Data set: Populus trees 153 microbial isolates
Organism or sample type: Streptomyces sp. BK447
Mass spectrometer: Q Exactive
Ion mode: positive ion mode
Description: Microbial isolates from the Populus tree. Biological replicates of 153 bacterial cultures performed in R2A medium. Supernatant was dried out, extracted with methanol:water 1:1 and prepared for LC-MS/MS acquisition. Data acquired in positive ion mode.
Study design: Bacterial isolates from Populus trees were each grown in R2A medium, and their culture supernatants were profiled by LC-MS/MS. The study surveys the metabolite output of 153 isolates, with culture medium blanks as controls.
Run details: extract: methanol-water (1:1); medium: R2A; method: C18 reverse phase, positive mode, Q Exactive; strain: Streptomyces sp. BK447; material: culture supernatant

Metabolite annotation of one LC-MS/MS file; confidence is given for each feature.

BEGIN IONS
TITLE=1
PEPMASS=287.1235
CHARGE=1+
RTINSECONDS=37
128.0706 999 C6H10NO2+
130.0862 704 C6H12NO2+
179.1178 164 C10H15N2O+
180.1018 380 C10H14NO2+
197.1284 109 C10H17N2O2+
198.1124 113 C10H16NO3+
224.0917 188 C11H14NO4+
225.1234 167 C11H17N2O3+
243.1339 842 C11H19N2O4+
287.1236 156 C12H19N2O6+ precursor
END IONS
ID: Ion formula C12H19N2O6+; adduct and structure open. Class: Carboxylic acids and derivatives. (p = 0.99)

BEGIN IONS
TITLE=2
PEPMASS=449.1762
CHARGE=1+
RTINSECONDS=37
128.0706 346 C6H10NO2+
164.1070 476 C10H14NO+
180.1019 999 C10H14NO2+
182.1175 671 C10H16NO2+
224.0917 423 C11H14NO4+
243.1340 391 C11H19N2O4+
274.1284 367 C12H20NO6+
365.1344 642 C17H21N2O7+
413.1554 552 C18H25N2O9+
431.1660 629 C18H27N2O10+
END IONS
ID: Likely formula C18H28N2O11 ([M+H]+, ion C18H29N2O11+). (p = 0.90)

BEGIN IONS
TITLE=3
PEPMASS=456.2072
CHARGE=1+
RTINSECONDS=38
132.1019 111 C6H14NO2+
210.1125 103 C11H16NO3+
230.1387 153 C11H20NO4+
258.1336 295 C12H20NO5+
276.1442 999 C12H22NO6+
277.1477 90
392.1916 115 C17H30NO9+
420.1865 158 C18H30NO10+
438.1970 164 C18H32NO11+
456.2078 110 C18H34NO12+ precursor
END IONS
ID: Likely formula C18H33NO12 ([M+H]+, ion C18H34NO12+). (p = 0.96)

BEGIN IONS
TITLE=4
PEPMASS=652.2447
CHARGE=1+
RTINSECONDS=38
127.0390 70 C6H7O3+
132.0808 92 C9H10N+
166.0863 153 C9H12NO2+
178.0863 133 C10H12NO2+
244.0968 119 C14H14NO3+
264.1229 119 C14H18NO4+
292.1180 358 C15H18NO5+
310.1286 999 C15H20NO6+
311.1319 115
472.1811 101 C21H30NO11+
END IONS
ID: Ion formula C27H42NO17+; adduct and structure open. (p = 1.00)

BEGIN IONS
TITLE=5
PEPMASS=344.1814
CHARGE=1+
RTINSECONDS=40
117.0546 543 C5H9O3+
169.1335 999 C9H17N2O+
182.0811 407 C9H12NO3+
197.0921 325 C9H13N2O3+
197.1284 509 C10H17N2O2+
199.1077 460 C9H15N2O3+
227.1027 532 C10H15N2O4+
280.1177 382 C14H18NO5+
308.1129 817
326.1234 984
END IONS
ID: Likely formula C15H25N3O6 ([M+H]+, ion C15H26N3O6+). (p = 0.99)

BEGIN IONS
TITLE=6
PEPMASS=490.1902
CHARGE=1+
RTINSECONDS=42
120.0808 88
132.0808 133 C9H10N+
166.0863 201 C9H12NO2+
178.0863 259 C10H12NO2+
244.0969 152 C14H14NO3+
264.1230 157 C14H18NO4+
292.1180 422 C15H18NO5+
310.1286 999 C15H20NO6+
311.1322 110
472.1815 91 C21H30NO11+
END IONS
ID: Likely formula C21H31NO12 ([M+H]+, ion C21H32NO12+). (p = 0.96).
Candidates for C21H31NO12 [M+H]+, with the chance of each: O=C(O)C(Cc1ccccc1)NCC1(O)OCC(O)C(OC2OC(CO)C(O)C(O)C2O)C1O (0.10); something else (0.90)

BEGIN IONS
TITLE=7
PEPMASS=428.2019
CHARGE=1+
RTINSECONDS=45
182.0449 76 C8H8NO4+
267.1340 198 C13H19N2O4+
285.1446 587 C13H21N2O5+
286.1479 75
295.1289 69 C14H19N2O5+
313.1395 121 C14H21N2O6+
331.1499 101 C14H23N2O7+
364.1867 117 C18H26N3O5+
382.1975 429 C18H28N3O6+
428.2029 999 C19H30N3O8+ precursor
END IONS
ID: Likely formula C19H29N3O8 ([M+H]+, ion C19H30N3O8+). (p = 0.96)

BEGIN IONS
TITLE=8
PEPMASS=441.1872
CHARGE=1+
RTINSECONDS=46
182.0812 69 C9H12NO3+
261.0907 68 C18H13O2+
262.1288 122 C11H20NO6+
279.1339 104 C14H19N2O4+
284.1131 65 C13H18NO6+
285.0908 58
357.1447 248 C19H21N2O5+
405.1657 999 C20H25N2O7+
406.1692 159
423.1745 56
END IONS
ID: Likely formula C20H28N2O9 ([M+H]+, ion C20H29N2O9+). (p = 0.92)

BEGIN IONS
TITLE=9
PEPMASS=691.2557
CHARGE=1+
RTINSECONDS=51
188.0706 72 C11H10NO2+
229.0973 999 C13H13N2O2+
230.1008 78
271.1078 73 C15H15N2O3+
276.1232 158 C15H18NO4+
313.1183 77 C17H17N2O4+
331.1288 119 C17H19N2O5+
332.1130 273 C17H18NO6+
349.1396 665 C17H21N2O6+
511.1924 85 C23H31N2O11+
END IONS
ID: Likely formula C29H42N2O17 ([M+H]+, ion C29H43N2O17+). (p = 0.93)

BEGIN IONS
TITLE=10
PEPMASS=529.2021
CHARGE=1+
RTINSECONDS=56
144.0808 82 C10H10N+
188.0706 89 C11H10NO2+
229.0972 999 C13H13N2O2+
230.1007 89
258.1125 80 C15H16NO3+
276.1231 157 C15H18NO4+
313.1183 78
331.1287 105 C17H19N2O5+
332.1130 240 C17H18NO6+
349.1394 527 C17H21N2O6+
END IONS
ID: Likely formula C23H32N2O12 ([M+H]+, ion C23H33N2O12+). (p = 0.99)

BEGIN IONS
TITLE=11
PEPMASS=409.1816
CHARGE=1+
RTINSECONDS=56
150.0549 52 C8H8NO2+
201.1233 76 C9H17N2O3+
247.1288 80 C10H19N2O5+
247.1441 65 C14H19N2O2+
281.1496 93 C14H21N2O4+
311.1601 185 C15H23N2O5+
325.1394 999 C15H21N2O6+
326.1428 116
355.1501 97 C16H23N2O7+
373.1609 176 C16H25N2O8+
END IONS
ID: Likely formula C16H28N2O10 ([M+H]+, ion C16H29N2O10+). (p = 0.76)

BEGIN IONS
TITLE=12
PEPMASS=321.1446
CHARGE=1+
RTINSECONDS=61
162.0762 61 C6H12NO4+
171.0917 64 C11H11N2+
173.1285 307 C8H17N2O2+
223.0602 86 C11H11O5+
251.0551 129
269.0655 164
285.1236 65 C16H17N2O3+
303.1339 999 C16H19N2O4+
304.1374 99
321.1441 147 C16H21N2O5+ precursor
END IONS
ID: Likely formula C16H20N2O5 ([M+H]+, ion C16H21N2O5+). (p = 0.78)

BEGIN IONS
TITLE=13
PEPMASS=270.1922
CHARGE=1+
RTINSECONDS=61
182.1652 12
183.1128 23 C9H15N2O2+
183.1493 30 C10H19N2O+
210.1601 30 C11H20N3O+
211.1441 388 C11H19N2O2+
212.1478 26
224.0556 16
229.0820 37
253.1659 143 C12H21N4O2+
270.1925 999 C12H24N5O2+ precursor
END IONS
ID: Likely formula C12H23N5O2 ([M+H]+, ion C12H24N5O2+). (p = 0.98).
Candidates for C12H23N5O2 [M+H]+, with the chance of each: cyclo(L-Leu-Arg), CC(C)CC1NC(=O)C(CCCNC(=N)N)NC1=O (0.43); CCC(C)C1NC(=O)C(CCCNC(=N)N)NC1=O (in silico) (0.04); something else (0.53)

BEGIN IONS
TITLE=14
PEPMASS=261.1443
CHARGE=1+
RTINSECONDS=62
130.0499 157 C5H8NO3+
132.1019 999 C6H14NO2+
148.0603 84 C5H10NO4+
167.0815 126 C8H11N2O2+
195.0763 90 C9H11N2O3+
197.1283 145 C10H17N2O2+
198.1124 280 C10H16NO3+
243.1338 88 C11H19N2O4+
244.1179 280 C11H18NO5+
261.1444 249 C11H21N2O5+ precursor
END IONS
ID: Ion formula C11H21N2O5+; adduct and structure open. Class: Carboxylic acids and derivatives. (p = 1.00)

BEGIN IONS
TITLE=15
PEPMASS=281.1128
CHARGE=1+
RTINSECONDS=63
120.0808 723
166.0863 999 C9H12NO2+
175.0867 272 C10H11N2O+
200.0706 407 C12H10NO2+
217.0972 111 C12H13N2O2+
221.0922 245 C11H13N2O3+
234.1126 255
235.1074 415 C12H15N2O3+
246.0762 319 C13H12NO4+
281.1129 131 C13H17N2O5+ precursor
END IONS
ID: Level 3: C13H16N2O5 | [M+H]+ | Asp-Phe or isomer | NC(CC(=O)O)C(O)=NC(Cc1ccccc1)C(=O)O. Belongs to Carboxylic acids and derivatives.

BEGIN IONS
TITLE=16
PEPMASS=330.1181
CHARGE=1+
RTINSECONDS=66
146.0812 355 C6H12NO3+
166.0863 418 C9H12NO2+
175.1191 346
192.0653 347 C10H10NO3+
210.0761 999 C10H12NO4+
258.0762 263 C14H12NO4+
261.0547 269
294.0969 279 C14H16NO6+
312.1076 659 C14H18NO7+
330.1177 894 C14H20NO8+ precursor
END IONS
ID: Ion formula C14H20NO8+; adduct and structure open. (p = 1.00)

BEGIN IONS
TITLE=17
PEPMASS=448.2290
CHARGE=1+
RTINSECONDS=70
232.1180 109 C10H18NO5+
286.1761 50 C13H24N3O4+
309.1808 75 C16H25N2O4+
337.1759 48 C17H25N2O5+
364.1869 447 C18H26N3O5+
365.1907 78
376.1868 61 C19H26N3O5+
394.1974 194 C19H28N3O6+
412.2079 999 C19H30N3O7+
413.2114 161
END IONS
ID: Likely formula C19H33N3O9 ([M+H]+, ion C19H34N3O9+). Class: Carboxylic acids and derivatives. (p = 0.95)

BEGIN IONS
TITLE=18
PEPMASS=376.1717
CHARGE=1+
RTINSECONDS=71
102.0549 142 C4H8NO2+
130.0499 132 C5H8NO3+
132.1019 224 C6H14NO2+
172.0604 94 C7H10NO4+
182.0449 191 C8H8NO4+
199.0713 215 C8H11N2O4+
217.0820 999 C8H13N2O5+
228.0502 101 C9H10NO6+
243.1341 94 C11H19N2O4+
245.0769 487 C9H13N2O6+
END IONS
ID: Likely formula C15H25N3O8 ([M+H]+, ion C15H26N3O8+). (p = 0.99)

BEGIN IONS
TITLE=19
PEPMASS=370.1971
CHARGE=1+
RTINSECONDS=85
167.1543 999 C10H19N2+
168.1578 67
195.1492 942 C11H19N2O+
196.1526 68
223.1442 898 C12H19N2O2+
224.1473 90
273.1445 345 C12H21N2O5+
301.0475 51
329.0435 68
370.1971 435 C17H28N3O6+ precursor
END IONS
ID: Likely formula C17H27N3O6 ([M+H]+, ion C17H28N3O6+). (p = 0.89)

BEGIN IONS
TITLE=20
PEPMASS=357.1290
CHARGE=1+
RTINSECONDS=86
116.0706 61 C5H10NO2+
130.0863 71 C6H12NO2+
162.1277 250 C11H16N+
183.1492 137
214.0709 61 C9H12NO5+
225.1597 377 C12H21N2O2+
242.0659 153 C10H12NO6+
277.1183 999 C14H17N2O4+
278.1218 88
321.1081 138 C15H17N2O6+
END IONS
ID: Formula only (level 4): C15H20N2O8, [M+H]+.

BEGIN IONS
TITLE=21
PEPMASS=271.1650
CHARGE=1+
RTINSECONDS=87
112.0756 999 C6H10NO+
112.1120 27
113.0789 28
174.1124 146 C8H16NO3+
211.1076 24
225.1598 125 C12H21N2O2+
253.1545 49 C13H21N2O3+
271.1647 648 C13H23N2O4+ precursor
END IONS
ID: Likely formula C13H22N2O4 ([M+H]+, ion C13H23N2O4+). Class: Carboxylic acids and derivatives. (p = 0.98)

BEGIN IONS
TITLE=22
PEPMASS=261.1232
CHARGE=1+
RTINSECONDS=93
107.0491 70 C7H7O+
132.1019 42
136.0756 466 C8H10NO+
137.0789 19
147.0439 37 C9H7O2+
155.0814 89 C7H11N2O2+
197.1283 121
233.1284 109 C13H17N2O2+
243.1339 48
261.1233 999 C14H17N2O3+ precursor
END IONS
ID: Ion formula C14H17N2O3+; adduct and structure open. Class: Carboxylic acids and derivatives. (p = 1.00)

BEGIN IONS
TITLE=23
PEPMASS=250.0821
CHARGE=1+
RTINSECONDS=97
176.0817 388 C9H10N3O+
177.0851 20
204.0767 37
206.0923 91 C10H12N3O2+
214.0609 22
232.0716 999 C11H10N3O3+
233.0752 63
250.0821 293 C11H12N3O4+ precursor
END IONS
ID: Ion formula C11H12N3O4+; adduct and structure open. (p = 1.00)

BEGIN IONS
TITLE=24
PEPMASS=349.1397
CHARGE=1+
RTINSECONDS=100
116.0706 30 C5H10NO2+
173.1286 87
212.0918 94 C10H14NO4+
221.0922 86 C11H13N2O3+
249.0869 407 C12H13N2O4+
250.0906 39
286.0932 27
286.1286 93
331.1291 29 C17H19N2O5+
349.1395 999 C17H21N2O6+ precursor
END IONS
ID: Ion formula probably C17H21N2O6+. (p = 0.79)

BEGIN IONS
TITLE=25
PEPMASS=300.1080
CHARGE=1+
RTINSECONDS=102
116.0706 999 C5H10NO2+
130.0651 206 C9H8N+
133.0859 175 C6H13O3+
139.0389 368 C7H7O3+
167.0338 139 C8H7O4+
210.1124 204 C11H16NO3+
236.0917 354 C12H14NO4+
254.1023 763 C12H16NO5+
282.0973 385 C13H16NO6+
284.1027 318
END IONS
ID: Likely formula C13H17NO7 ([M+H]+, ion C13H18NO7+). Class: Carboxylic acids and derivatives. (p = 0.97)

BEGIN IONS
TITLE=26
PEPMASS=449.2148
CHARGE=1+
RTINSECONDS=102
141.1022 116 C7H13N2O+
171.0764 140 C7H11N2O3+
183.1239 142 C8H15N4O+
249.1233 114 C13H17N2O3+
258.1561 246 C10H20N5O3+
318.1449 91 C16H20N3O4+
346.1763 113 C18H24N3O4+
388.1980 157 C19H26N5O4+
405.2245 618 C19H29N6O4+
449.2144 999 C20H29N6O6+ precursor
END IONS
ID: Likely formula C20H28N6O6 ([M+H]+, ion C20H29N6O6+). (p = 0.96)

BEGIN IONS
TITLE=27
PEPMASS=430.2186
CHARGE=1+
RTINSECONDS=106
229.1548 98 C11H21N2O3+
267.1339 82 C13H19N2O4+
285.1445 350 C13H21N2O5+
295.1289 133 C14H19N2O5+
313.1393 135 C14H21N2O6+
331.1499 135 C14H23N2O7+
366.2026 184 C18H28N3O5+
384.2130 978 C18H30N3O6+
385.2167 105
430.2184 999 C19H32N3O8+ precursor
END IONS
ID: Likely formula C19H31N3O8 ([M+H]+, ion C19H32N3O8+). (p = 0.97)

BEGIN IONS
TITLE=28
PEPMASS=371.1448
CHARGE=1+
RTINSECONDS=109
116.0706 247 C5H10NO2+
120.0808 77
183.1130 101 C9H15N2O2+
210.0761 279 C10H12NO4+
228.0866 400 C10H14NO5+
253.1183 92 C12H17N2O4+
256.0816 999 C11H14NO6+
279.1342 87 C14H19N2O4+
325.1395 681 C15H21N2O6+
371.1451 177 C16H23N2O8+ precursor
END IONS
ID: Likely formula C16H22N2O8 ([M+H]+, ion C16H23N2O8+). Class: Carboxylic acids and derivatives. (p = 0.96)

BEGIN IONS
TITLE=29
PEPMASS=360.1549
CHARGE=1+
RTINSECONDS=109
118.0862 122 C5H12NO2+
158.0965 999 C11H12N+
184.0757 100 C12H10NO+
185.0557 146 C7H9N2O4+
185.1073 134 C12H13N2+
197.1284 103 C10H17N2O2+
214.0710 101 C9H12NO5+
215.1391 131
242.0658 341
343.1289 169 C18H19N2O5+
END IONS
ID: Likely formula C18H21N3O5 ([M+H]+, ion C18H22N3O5+). (p = 0.93).
Candidates for C18H21N3O5 [M+H]+, with the chance of each: CC1NC(C(=O)NC(CCC(=O)O)C(=O)O)Cc2c1[nH]c1ccccc21 (in silico) (0.14); something else (0.86)

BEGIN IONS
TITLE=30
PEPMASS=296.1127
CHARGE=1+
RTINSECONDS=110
115.0389 101 C5H7O3+
136.0757 582 C8H10NO+
144.0655 216 C6H10NO3+
165.0546 509 C9H9O3+
182.0812 355 C9H12NO3+
231.1128 107
232.0968 999 C13H14NO3+
250.1074 75 C13H16NO4+
260.0919 75 C14H14NO4+
278.1023 175 C14H16NO5+
END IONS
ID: Likely formula C14H17NO6 ([M+H]+, ion C14H18NO6+). Class: Carboxylic acids and derivatives. (p = 0.99).
Candidates for C14H17NO6 [M+H]+, with the chance of each: CC(CC(=O)O)C(=O)NC(Cc1ccc(O)cc1)C(=O)O (0.18); O=C(O)CCCC(=O)NC(Cc1ccc(O)cc1)C(=O)O (in silico) (0.12); something else (0.70)
